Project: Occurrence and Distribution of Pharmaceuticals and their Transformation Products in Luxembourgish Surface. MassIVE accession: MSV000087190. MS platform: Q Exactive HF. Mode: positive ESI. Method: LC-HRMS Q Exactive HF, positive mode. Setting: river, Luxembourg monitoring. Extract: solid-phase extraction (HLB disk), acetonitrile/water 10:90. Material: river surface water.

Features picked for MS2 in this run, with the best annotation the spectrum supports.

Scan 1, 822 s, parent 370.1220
(84.081 11.5) C5H10N+
(89.060 3.4)
(195.092 2.4)
(221.108 99.1) C15H13N2+
(228.048 3.6)
(247.123 6.7) C17H15N2+
(269.074 15.1) C15H13N2OS+
(276.150 4.7) C18H18N3+ (loss of CH2O3S)
(295.089 2.0)
(322.155 100.0) C19H20N3O2+ (loss of OS)
(324.117 11.3) C18H18N3OS+ (loss of CH2O2)
(370.122 65.9) C19H20N3O3S+ precursor
Which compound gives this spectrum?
C19H20N3O3S+; most likely C19H19N3O3S as [M+H]+. No structure assigned. Likely class: Benzothiazepines. (p = 0.97).
Ranked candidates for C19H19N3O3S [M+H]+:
O=C(O)CN1CCN(C2=Nc3ccccc3S(=O)c3ccccc32)CC1 (in silico): 22%
other: 78%

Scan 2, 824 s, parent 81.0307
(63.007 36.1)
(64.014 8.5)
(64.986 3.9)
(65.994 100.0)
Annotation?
No annotation.

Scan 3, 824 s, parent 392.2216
(72.081 0.6)
(80.054 0.8)
(89.060 4.7)
(102.068 0.8)
(133.086 1.9)
(149.071 1.0)
(154.087 1.1)
(164.144 27.1) C11H18N+
(180.066 0.7)
(182.154 12.8) C11H20NO+
(284.139 0.9)
(310.120 0.6)
(344.137 0.8)
(392.222 100.0) C25H30NO3+ precursor
What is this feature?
The ion is C25H30NO3+. (p = 1.00)

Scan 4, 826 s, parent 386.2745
(59.049 38.6) C3H7O+
(87.044 6.4) C4H7O2+
(89.060 100.0) C4H9O2+
(101.060 5.6) C5H9O2+
(103.076 33.1) C5H11O2+
(133.086 37.9) C6H13O3+
(147.102 16.5) C7H15O3+
(177.112 11.2) C8H17O4+
(215.143 7.2)
(309.171 5.5)
(368.150 9.4)
(368.186 7.6)
(368.223 6.2)
(386.272 13.7) C17H40NO8+ precursor
Best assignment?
C17H40NO8+; most likely C17H36O8 as [M+NH4]+. No structure assigned. (p = 0.96)

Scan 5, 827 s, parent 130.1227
(57.070 1.2)
(60.045 59.9) C2H6NO+ (loss of C5H10)
(71.086 13.4) C5H11+ (loss of C2H5NO)
(88.076 2.4)
(88.112 2.1)
(130.123 100.0) C7H16NO+ precursor
Annotation?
The ion is C7H16NO+. (p = 1.00)

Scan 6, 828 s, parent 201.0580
(123.044 1.3)
(138.068 17.4) C8H10O2+•
(145.101 1.5)
(154.063 1.1)
(159.081 1.1)
(159.117 1.5)
(169.032 1.8) C8H9O2S+ (loss of CH4O)
(173.096 1.6)
(173.133 1.1)
(184.055 37.4) C9H12O2S+•
(186.035 22.8) C8H10O3S+•
(201.058 100.0) C9H13O3S+ precursor
Which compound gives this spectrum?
C9H13O3S+; most likely C9H12O3S as [M+H]+. No structure assigned. (p = 0.97)

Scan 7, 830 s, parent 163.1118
(81.070 3.1) C6H9+ (loss of C5H6O)
(93.070 8.6) C7H9+ (loss of C4H6O)
(105.070 3.0) C8H9+ (loss of C3H6O)
(107.086 7.5) C8H11+ (loss of C3H4O)
(117.070 3.4) C9H9+ (loss of C2H6O)
(119.086 8.1) C9H11+ (loss of C2H4O)
(121.065 5.1) C8H9O+ (loss of C3H6)
(121.101 18.8) C9H13+ (loss of C2H2O)
(133.029 2.9)
(135.081 5.9) C9H11O+ (loss of C2H4)
(135.117 4.7) C10H15+ (loss of CO)
(145.065 3.0)
(145.101 27.1) C11H13+ (loss of H2O)
(163.112 100.0) C11H15O+ precursor
Best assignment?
The ion is C11H15O+. (p = 1.00)

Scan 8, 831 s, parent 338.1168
(91.054 11.0) C7H7+
(109.065 26.2) C7H9O+
(119.061 36.5) C7H7N2+
(124.076 68.8) C7H10NO+
(139.087 33.8) C7H11N2O+
(141.102 66.4) C7H13N2O+
(155.016 100.0) C7H7O2S+
(165.066 4.4) C8H9N2O2+
(166.098 5.1) C8H12N3O+
(167.082 43.1) C8H11N2O2+
(182.093 11.4) C8H12N3O2+
(295.111 18.6)
(321.091 4.9)
(338.118 16.6) C15H20N3O4S+ precursor
Which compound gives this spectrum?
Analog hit: Gliclazide | Cc1ccc(S(=O)(=O)NC(=O)NN2CC3CCCC3C2)cc1 | [M+H]+ | delta +13.9793 | +O -H2. 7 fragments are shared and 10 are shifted. Likely C15H19N3O4S, observed as [M+H]+. Reads as CH2 oxidized to a carbonyl. The scaffold is a hypothesis.

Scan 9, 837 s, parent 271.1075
(180.081 83.8) C13H10N+ (loss of C2H5NO3)
(182.097 10.8) C13H12N+ (loss of C2H3NO3)
(196.076 29.9) C13H10NO+ (loss of C2H5NO2)
(208.076 9.5) C14H10NO+ (loss of CH5NO2)
(210.092 100.0) C14H12NO+ (loss of CH3NO2)
(211.112 6.3)
(211.149 6.5)
(225.127 10.9)
(229.122 6.2)
(253.098 11.6) C15H13N2O2+ (loss of H2O)
(253.121 6.9)
(253.159 5.7)
(254.081 59.8) C15H12NO3+ (loss of NH3)
(271.110 13.0) C15H15N2O3+ precursor
Annotation?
C15H15N2O3+; most likely C15H14N2O3 as [M+H]+. No structure assigned. (p = 0.89).
Ranked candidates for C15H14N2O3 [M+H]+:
10,11-Dihydro-10,11-dihydroxycarbamazepine, NC(=O)N1c2ccccc2C(O)C(O)c2ccccc21: 37%
other: 63%

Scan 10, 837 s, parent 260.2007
(58.065 100.0) C3H8N+ dimethyliminium
(121.065 16.3) C8H9O+
(147.081 9.1) C10H11O+
(159.081 2.2) C11H11O+
(173.096 2.9) C12H13O+ (loss of C5H13N)
(215.143 11.9) C15H19O+ (loss of C2H7N)
(260.201 6.6) C17H26NO+ precursor
Identity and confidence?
C17H27NO2, seen as [M+H-H2O]+. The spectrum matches Venlafaxine, CN(C)CC(c1ccc(OC)cc1)C1(O)CCCCC1 (MSI level 2).

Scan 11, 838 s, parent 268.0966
(180.081 100.0) C13H10N+ (loss of C3H4O3)
(208.076 10.0) C14H10NO+ (loss of C2H4O2)
(236.071 2.3)
(254.081 35.9) C15H12NO3+ (loss of CH2)
(268.096 4.1) C16H14NO3+ precursor
What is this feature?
The ion is C16H14NO3+. (p = 0.98)

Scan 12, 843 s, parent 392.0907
(135.068 2.0)
(148.063 18.0) C8H8N2O+•
(149.071 78.5) C8H9N2O+
(150.055 15.6) C8H8NO2+
(163.063 2.8)
(181.074 14.0) C9H11NO3+•
(195.023 21.7)
(196.061 2.3)
(198.076 100.0) C9H12NO4+
(244.028 17.8) C9H10NO5S+
(313.106 2.0)
(328.129 47.6) C17H18N3O4+ (loss of O2S)
(392.091 30.6) C17H18N3O6S+ precursor
What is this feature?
C17H18N3O6S+; most likely C17H17N3O6S as [M+H]+. No structure assigned. (p = 0.92).
Ranked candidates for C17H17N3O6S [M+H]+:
COc1ccc2nc(S(=O)(=O)Cc3ncc(C(=O)O)c(OC)c3C)[nH]c2c1 (in silico): 17%
other: 83%

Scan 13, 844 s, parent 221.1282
(96.045 16.1) C5H6NO+
(98.060 5.9) C5H8NO+
(124.076 11.9) C7H10NO+ (loss of C5H7NO)
(125.084 5.9)
(126.092 7.6) C7H12NO+ (loss of C5H5NO)
(148.112 4.2) C10H14N+ (loss of C2H3NO2)
(158.097 2.2)
(161.096 2.0)
(175.112 2.3)
(176.107 6.7) C11H14NO+ (loss of CH3NO)
(193.134 16.0) C11H17N2O+ (loss of CO)
(203.118 64.3) C12H15N2O+ (loss of H2O)
(204.102 27.4) C12H14NO2+ (loss of NH3)
(221.129 100.0) C12H17N2O2+ precursor
Which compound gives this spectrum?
C12H17N2O2+; most likely C12H16N2O2 as [M+H]+. No structure assigned. (p = 0.87)

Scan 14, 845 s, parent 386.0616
(89.060 8.1) C4H9O2+
(110.060 29.8) C6H8NO+
(126.055 25.6) C6H8NO2+
(138.055 100.0) C7H8NO2+
(139.063 13.7) C7H9NO2+•
(154.050 20.1)
(156.066 55.6)
(170.081 6.9)
(185.052 46.6) C8H7F2N2O+
(202.017 17.4) C7H8NO4S+
(231.003 5.3)
(307.076 17.5) C14H11F2N3O3+•
(322.100 31.1) C15H14F2N3O3+ (loss of O2S)
(386.062 46.5) C15H14F2N3O5S+ precursor
Annotation?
C15H14F2N3O5S+; most likely C15H13F2N3O5S as [M+H]+. No structure assigned. Likely class: Benzimidazoles. (p = 0.94).
Ranked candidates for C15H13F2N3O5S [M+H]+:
COc1c(CS(=O)(=O)c2nc3ccc(OC(F)F)cc3[nH]2)[nH]ccc1=O (in silico): 18%
other: 82%

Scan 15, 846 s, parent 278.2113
(58.065 100.0) C3H8N+
(121.065 7.9) C8H9O+
(147.081 3.4) C10H11O+
(215.143 7.1) C15H19O+ (loss of C2H9NO)
(260.060 2.5)
(260.126 4.5)
(260.165 2.0)
(260.201 12.4) C17H26NO+ (loss of H2O)
(278.211 25.5) C17H28NO2+ precursor
Which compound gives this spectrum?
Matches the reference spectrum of Venlafaxine. Formula C17H27NO2, ion [M+H]+, structure C1CCCCC1(O)C(CN(C)C)c1ccc(OC)cc1. Ambiguous: Zenidolol (Cc1ccc(OCC(O)C(C)NC(C)C)c2c1CCC2) fits too.

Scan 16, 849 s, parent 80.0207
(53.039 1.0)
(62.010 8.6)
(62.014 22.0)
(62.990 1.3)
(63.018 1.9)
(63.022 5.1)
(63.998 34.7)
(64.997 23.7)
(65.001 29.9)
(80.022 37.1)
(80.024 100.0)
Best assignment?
Not annotated.

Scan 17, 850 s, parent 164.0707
(105.070 2.4)
(136.076 100.0) C8H10NO+ (loss of CO)
(140.071 2.8)
(164.071 52.7) C9H10NO2+ precursor
Annotation?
The ion is C9H10NO2+. (p = 1.00).
Ranked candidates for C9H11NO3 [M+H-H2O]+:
Tyrosine, NC(Cc1ccc(O)cc1)C(=O)O: 30%
other: 70%

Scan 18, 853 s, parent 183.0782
(98.984 100.0) H4O4P+ (loss of C6H12)
(123.081 2.1)
(123.117 2.2)
(127.016 64.2) C2H8O4P+ (loss of C4H8)
(137.079 3.8)
(137.096 2.2)
(150.001 2.2)
(150.951 2.1)
(151.009 5.0)
(155.047 22.6) C4H12O4P+ (loss of C2H4)
(155.086 2.7)
(165.074 9.1)
(165.091 3.0)
(183.080 7.8) C6H16O4P+ precursor
Identity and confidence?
C6H15O4P, seen as [M+H]+; assigned to Triethyl phosphate, CCOP(=O)(OCC)OCC. (p = 0.97).
Ranked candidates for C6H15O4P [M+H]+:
Triethyl phosphate, CCOP(=O)(OCC)OCC: 97%
other: 3%

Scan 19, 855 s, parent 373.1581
(72.081 12.0) C4H10N+ (*CCN(C)C)
(178.032 100.0) C9H8NOS+
(223.090 4.5) C11H15N2OS+
(328.100 2.6)
(373.159 5.3) C20H25N2O3S+ precursor
What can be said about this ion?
C20H24N2O3S, seen as [M+H]+; assigned to Desacetyldiltiazem, COc1ccc(C2Sc3ccccc3N(CCN(C)C)C(=O)C2O)cc1. (p = 0.99).
Ranked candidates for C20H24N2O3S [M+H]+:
Desacetyldiltiazem, COc1ccc(C2Sc3ccccc3N(CCN(C)C)C(=O)C2O)cc1: 99%
other: 1%

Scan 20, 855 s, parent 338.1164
(80.050 4.1)
(81.045 3.7)
(91.054 11.3) C7H7+
(97.065 9.4) C6H9O+
(109.065 26.5) C7H9O+
(119.061 36.9) C7H7N2+
(123.092 76.5)
(124.076 81.1) C7H10NO+
(139.087 34.5) C7H11N2O+
(141.102 83.8) C7H13N2O+
(155.016 100.0) C7H7O2S+
(167.082 29.6) C8H11N2O2+
(182.093 8.6) C8H12N3O2+
(338.117 6.3) C15H20N3O4S+ precursor
Which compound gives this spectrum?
Level 3: related to the [M+H]+ ion of Gliclazide, Cc1ccc(S(=O)(=O)NC(=O)NN2CC3CCCC3C2)cc1, with +O -H2 (+13.9793 Da). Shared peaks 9, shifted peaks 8. Ion C15H20N3O4S+, neutral C15H19N3O4S. The scaffold is a hypothesis.

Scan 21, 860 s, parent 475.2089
(59.049 5.2) C3H7O+
(89.060 25.9)
(90.063 6.6)
(98.060 6.6) C5H8NO+
(99.044 41.5) C5H7O2+
(116.071 14.0) C5H10NO2+
(133.086 10.5)
(134.090 4.3)
(180.081 4.5) C13H10N+
(196.097 3.9)
(207.092 88.0) C14H11N2+
(235.098 100.0) C14H11N4+
(360.146 6.2) C20H18N5O2+
(457.241 3.9)
Annotation?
C25H27N6O4+; most likely C25H26N6O4 as [M+H]+. No structure assigned. (p = 0.93)

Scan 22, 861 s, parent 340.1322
(91.054 3.9) C7H7+
(109.065 8.7) C7H9O+
(114.092 5.0)
(119.061 12.8) C7H7N2+
(125.107 3.2) C7H13N2+
(126.092 100.0) C7H12NO+
(141.102 11.8) C7H13N2O+
(143.118 87.8) C7H15N2O+
(155.016 38.4) C7H7O2S+
(169.097 23.5) C8H13N2O2+
(172.043 4.5) C7H10NO2S+
(184.108 12.3) C8H14N3O2+
(185.116 6.5)
(340.134 21.1) C15H22N3O4S+ precursor
What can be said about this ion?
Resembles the [M+H]+ spectrum of Gliclazide (Cc1ccc(S(=O)(=O)NC(=O)NN2CC3CCCC3C2)cc1, m/z 324.1376); the precursor differs by +O. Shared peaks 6, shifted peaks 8. That gives C15H21N3O4S ([M+H]+). Probably an extra oxygen (hydroxylated or oxidized form); the site is not known. The formula is firmer than the structure.

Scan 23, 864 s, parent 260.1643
(56.050 4.7) C3H6N+
(58.065 9.9) C3H8N+
(72.081 12.6) C4H10N+
(74.060 11.9) C3H8NO+
(86.097 5.4) C5H12N+
(98.097 13.8) C6H12N+
(116.107 36.0) C6H14NO+
(155.086 2.3) C12H11+
(157.065 9.0) C11H9O+
(183.081 23.9) C13H11O+ (loss of C3H11NO)
(218.118 5.7) C13H16NO2+ (loss of C3H6)
(242.117 1.8)
(242.154 1.4)
(260.165 100.0) C16H22NO2+ precursor
Best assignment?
C16H22NO2+; most likely C16H21NO2 as [M+H]+. No structure assigned. (p = 1.00)

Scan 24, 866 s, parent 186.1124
(83.086 5.9) C6H11+
(126.092 100.0) C7H12NO+ (loss of C2H4O2)
(168.102 3.4)
(186.113 46.9) C9H16NO3+ precursor
Which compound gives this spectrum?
The ion is C9H16NO3+. (p = 0.99)

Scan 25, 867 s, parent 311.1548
(109.045 100.0) C7H6F+ fluorobenzyl
(116.050 15.9) C8H6N+
(156.081 3.3)
(166.065 4.8) C12H8N+
(195.996 24.0)
(234.072 9.1) C16H9FN+ (loss of C3H11NO)
(238.007 5.8)
(239.025 6.1)
(247.079 3.5)
(262.103 69.8) C18H13FN+ (loss of CH7NO)
(265.122 3.0)
(280.113 4.2) C18H15FNO+ (loss of CH5N)
(293.145 24.7) C19H18FN2+ (loss of H2O)
(311.156 29.4) C19H20FN2O+ precursor
Best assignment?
C19H19FN2O, seen as [M+H]+; assigned to N-desmethyl-citalopram, CNCCCC1(c2ccc(F)cc2)OCc2cc(C#N)ccc21. (p = 0.93).
Ranked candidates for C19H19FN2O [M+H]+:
N-desmethyl-citalopram, CNCCCC1(c2ccc(F)cc2)OCc2cc(C#N)ccc21: 93%
other: 7%

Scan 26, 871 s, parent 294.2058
(121.065 100.0) C8H9O+
(178.123 6.1) C11H16NO+
(215.143 5.3) C15H19O+ (loss of C2H9NO2)
(294.206 17.5) C17H28NO3+ precursor
Identity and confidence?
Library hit: Venlafaxine N-Oxide; C17H27NO3; [M+H]+; [O-][N+](C)(C)CC(c1ccc(OC)cc1)C1(O)CCCCC1.

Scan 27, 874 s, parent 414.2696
(59.049 26.4) C3H7O+
(73.029 2.7)
(87.044 3.1)
(89.060 24.9) C4H9O2+
(101.060 3.1)
(103.076 20.0) C5H11O2+
(117.055 100.0) C5H9O3+
(124.076 2.9)
(131.070 23.5) C6H11O3+
(133.086 15.9) C6H13O3+
(147.102 10.2) C7H15O3+
(161.081 3.4)
(175.097 2.8)
(414.264 19.6)
What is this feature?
C18H40NO9+; most likely C18H36O9 as [M+NH4]+. No structure assigned. (p = 0.94).
Ranked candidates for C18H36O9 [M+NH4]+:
COC(=O)COCCOCCOCCOCCOCCOCCOC(C)C: 19%
CCOCCOCCOCCOCCOCCOCCOCCC(=O)OC: 8%
other: 73%

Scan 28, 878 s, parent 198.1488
(55.055 6.3) C4H7+
(83.086 26.8) C6H11+
(126.092 100.0) C7H12NO+ (loss of C4H8O)
(136.022 6.9)
(140.073 3.1)
(151.009 3.7)
(179.994 9.4)
(180.081 4.2)
(180.138 4.8) C11H18NO+ (loss of H2O)
(198.149 25.0) C11H20NO2+ precursor
Identity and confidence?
The ion is C11H20NO2+. (p = 1.00)

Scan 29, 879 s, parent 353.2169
(59.049 14.8) C3H7O+
(81.070 2.2)
(103.039 100.0) C4H7O3+
(109.065 2.3)
(117.055 4.1) C5H9O3+
(121.065 2.1)
(121.102 2.1)
(123.081 2.5)
(138.055 3.3)
(247.133 2.1)
(307.170 2.7)
(311.128 2.5)
(335.165 2.3)
(335.185 2.6)
Best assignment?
The ion is C16H33O8+. (p = 0.99)

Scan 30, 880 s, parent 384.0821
(59.049 4.5)
(89.060 3.4)
(107.073 5.7)
(117.055 3.5)
(122.060 5.4) C7H8NO+
(138.055 100.0) C7H8NO2+ (*c1nccc(OC)c1OC)
(152.071 3.1)
(153.079 34.3) C8H11NO2+•
(168.066 4.8)
(170.081 5.9)
(200.038 67.7) C8H10NO3S+ (*S(=O)Cc1nccc(OC)c1OC)
(215.009 4.7)
(253.080 22.6)
(279.095 2.5)
Annotation?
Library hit: Pantoprazole; C16H15F2N3O4S; [M+H]+; COc1ccnc(CS(=O)c2nc3ccc(OC(F)F)cc3[nH]2)c1OC.

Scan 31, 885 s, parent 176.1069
(84.045 6.3) C4H6NO+ (loss of C7H8)
(91.054 9.5) C7H7+ (loss of C4H7NO)
(117.070 23.6) C9H9+ (loss of C2H5NO)
(120.089 1.1)
(130.065 1.1) C9H8N+ (loss of C2H6O)
(131.086 3.6) C10H11+ (loss of CH3NO)
(134.097 1.7) C9H12N+ (loss of C2H2O)
(134.105 1.1)
(148.076 1.9) C9H10NO+ (loss of C2H4)
(148.084 1.1)
(158.097 1.2) C11H12N+ (loss of H2O)
(159.081 3.1) C11H11O+ (loss of NH3)
(161.096 1.9)
(176.107 100.0) C11H14NO+ precursor
Best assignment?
C11H14NO+; most likely C11H13NO as [M+H]+. No structure assigned. (p = 0.90).
Ranked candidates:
O=C1CCC(Cc2ccccc2)N1 as [M+H]+: 20%
4-amino-5-phenylpentanoic acid, NC(CCC(=O)O)Cc1ccccc1 as [M+H-H2O]+: 3%
other: 77%

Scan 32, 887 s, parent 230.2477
(58.065 4.3) C3H8N+
(69.070 1.1) C5H9+
(83.086 1.2) C6H11+
(147.044 8.8)
(188.071 0.9)
(198.066 3.6)
(202.087 1.5)
(202.123 1.5)
(212.071 1.2)
(212.107 2.2)
(212.201 3.6)
(212.238 22.4) C14H30N+ (loss of H2O)
(216.077 1.7)
(230.248 100.0) C14H32NO+ precursor
What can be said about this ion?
C14H32NO+; most likely C14H31NO as [M+H]+. No structure assigned. (p = 0.91)

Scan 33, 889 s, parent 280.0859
(58.065 5.8) C3H8N+
(99.044 4.7) C5H7O2+
(107.049 2.4) C7H7O+
(181.042 3.3)
(182.050 26.2) C6H8N5S+ (loss of C5H6O2)
(208.170 3.1)
(234.081 46.9) C10H12N5S+ (loss of CH2O2)
(234.148 3.1)
(236.164 6.0)
(238.131 3.4)
(247.978 2.3)
(262.076 57.2) C11H12N5OS+ (loss of H2O)
(262.143 5.4)
(280.086 100.0) C11H14N5O2S+ precursor
Best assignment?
C11H14N5O2S+; most likely C11H13N5O2S as [M+H]+. No structure assigned. (p = 0.96).
Ranked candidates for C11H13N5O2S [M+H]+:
CSc1nc(NCC=C(C)C(=O)O)c2[nH]cnc2n1 (in silico): 22%
other: 78%
